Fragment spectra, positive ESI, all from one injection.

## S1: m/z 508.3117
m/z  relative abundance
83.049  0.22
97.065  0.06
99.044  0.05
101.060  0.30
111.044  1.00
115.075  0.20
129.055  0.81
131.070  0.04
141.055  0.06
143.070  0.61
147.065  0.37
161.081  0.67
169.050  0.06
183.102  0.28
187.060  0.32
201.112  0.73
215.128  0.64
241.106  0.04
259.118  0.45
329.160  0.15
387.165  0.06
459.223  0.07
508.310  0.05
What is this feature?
Ion C24H46NO10+, likely [M+NH4]+ of C24H42O10; structure open. (p = 0.97). Elutes at 550 s.
Fragment ions: 83.049 C5H7O+; 97.065 C6H9O+; 99.044 C5H7O2+; 101.060 C5H9O2+; 111.044 C6H7O2+; 115.075 C6H11O2+; 129.055 C6H9O3+; 131.070 C6H11O3+; 141.055 C7H9O3+; 143.070 C7H11O3+; 147.065 C6H11O4+; 161.081 C7H13O4+; 169.050 C8H9O4+; 183.102 C10H15O3+; 187.060 C8H11O5+; 201.112 C10H17O4+; 215.128 C11H19O4+; 259.118 C12H19O6+; 508.310 C24H46NO10+ (precursor)

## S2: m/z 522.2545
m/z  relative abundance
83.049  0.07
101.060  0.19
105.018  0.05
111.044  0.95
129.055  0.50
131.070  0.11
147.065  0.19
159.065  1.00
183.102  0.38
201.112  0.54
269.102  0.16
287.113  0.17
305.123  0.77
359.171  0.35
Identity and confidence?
Ion C23H40NO12+, likely [M+NH4]+ of C23H36O12; structure open. Class: Carboxylic acids and derivatives. (p = 0.97). Elutes at 548 s.
Fragment ions: 83.049 C5H7O+; 101.060 C5H9O2+; 105.018 C3H5O4+; 111.044 C6H7O2+; 129.055 C6H9O3+; 131.070 C6H11O3+; 147.065 C6H11O4+; 159.065 C7H11O4+; 183.102 C10H15O3+; 201.112 C10H17O4+; 269.102 C13H17O6+; 287.113 C13H19O7+; 305.123 C13H21O8+; 359.171 C17H27O8+

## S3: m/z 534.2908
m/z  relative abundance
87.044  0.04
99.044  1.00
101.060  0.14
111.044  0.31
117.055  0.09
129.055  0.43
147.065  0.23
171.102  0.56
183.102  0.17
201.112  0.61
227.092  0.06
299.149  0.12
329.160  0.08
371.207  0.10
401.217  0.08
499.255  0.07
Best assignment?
Ion C25H44NO11+, likely [M+NH4]+ of C25H40O11; structure open. (p = 0.99). Elutes at 544 s.
Fragment ions: 87.044 C4H7O2+; 99.044 C5H7O2+; 101.060 C5H9O2+; 111.044 C6H7O2+; 117.055 C5H9O3+; 129.055 C6H9O3+; 147.065 C6H11O4+; 171.102 C9H15O3+; 183.102 C10H15O3+; 201.112 C10H17O4+; 227.092 C11H15O5+; 299.149 C15H23O6+; 329.160 C16H25O7+; 371.207 C19H31O7+; 401.217 C20H33O8+; 499.255 C25H39O10+

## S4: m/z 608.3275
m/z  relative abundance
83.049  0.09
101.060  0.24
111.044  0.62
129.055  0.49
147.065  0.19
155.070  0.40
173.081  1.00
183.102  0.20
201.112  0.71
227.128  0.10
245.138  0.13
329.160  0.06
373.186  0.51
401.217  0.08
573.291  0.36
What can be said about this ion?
Ion C28H50NO13+, likely [M+NH4]+ of C28H46O13; structure open. Class: Carboxylic acids and derivatives. (p = 0.98). Elutes at 535 s.
Fragment ions: 83.049 C5H7O+; 101.060 C5H9O2+; 111.044 C6H7O2+; 129.055 C6H9O3+; 147.065 C6H11O4+; 155.070 C8H11O3+; 173.081 C8H13O4+; 183.102 C10H15O3+; 201.112 C10H17O4+; 227.128 C12H19O4+; 245.138 C12H21O5+; 329.160 C16H25O7+; 373.186 C18H29O8+; 401.217 C20H33O8+; 573.291 C28H45O12+
Possible structures for C28H46O13 [M+NH4]+ (probability): O=C(O)CCCCC(=O)OCCCCOC(=O)CCCCC(=O)OCCCCOC(=O)CCCCC(=O)OCCO (in silico): 19%; not listed: 81%

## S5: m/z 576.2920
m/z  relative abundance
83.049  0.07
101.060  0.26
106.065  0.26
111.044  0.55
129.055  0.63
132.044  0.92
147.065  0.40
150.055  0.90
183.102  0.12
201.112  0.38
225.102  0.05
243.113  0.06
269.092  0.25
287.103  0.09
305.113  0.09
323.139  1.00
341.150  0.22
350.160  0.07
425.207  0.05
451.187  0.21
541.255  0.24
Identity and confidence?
Ion C29H42N3O9+, likely [M+NH4]+ of C29H38N2O9; structure open. (p = 0.90). Elutes at 546 s.
Fragment ions: 83.049 C5H7O+; 101.060 C5H9O2+; 106.065 C7H8N+; 111.044 C6H7O2+; 129.055 C6H9O3+; 132.044 C8H6NO+; 147.065 C6H11O4+; 150.055 C8H8NO2+; 183.102 C10H15O3+; 201.112 C10H17O4+; 225.102 C14H13N2O+; 243.113 C14H15N2O2+; 269.092 C15H13N2O3+; 287.103 C15H15N2O4+; 305.113 C15H17N2O5+; 323.139 C19H19N2O3+; 341.150 C19H21N2O4+; 350.160 C18H24NO6+; 425.207 C24H29N2O5+; 541.255 C29H37N2O8+

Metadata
Source given for the study: environmental samples
MS platform: Q Exactive
Study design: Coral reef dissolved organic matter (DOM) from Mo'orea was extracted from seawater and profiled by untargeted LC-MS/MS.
Setting: coral reef, Mo'orea
Method: Q Exactive LC-MS/MS, PPL extract
Material: seawater DOM (PPL extract)
Title: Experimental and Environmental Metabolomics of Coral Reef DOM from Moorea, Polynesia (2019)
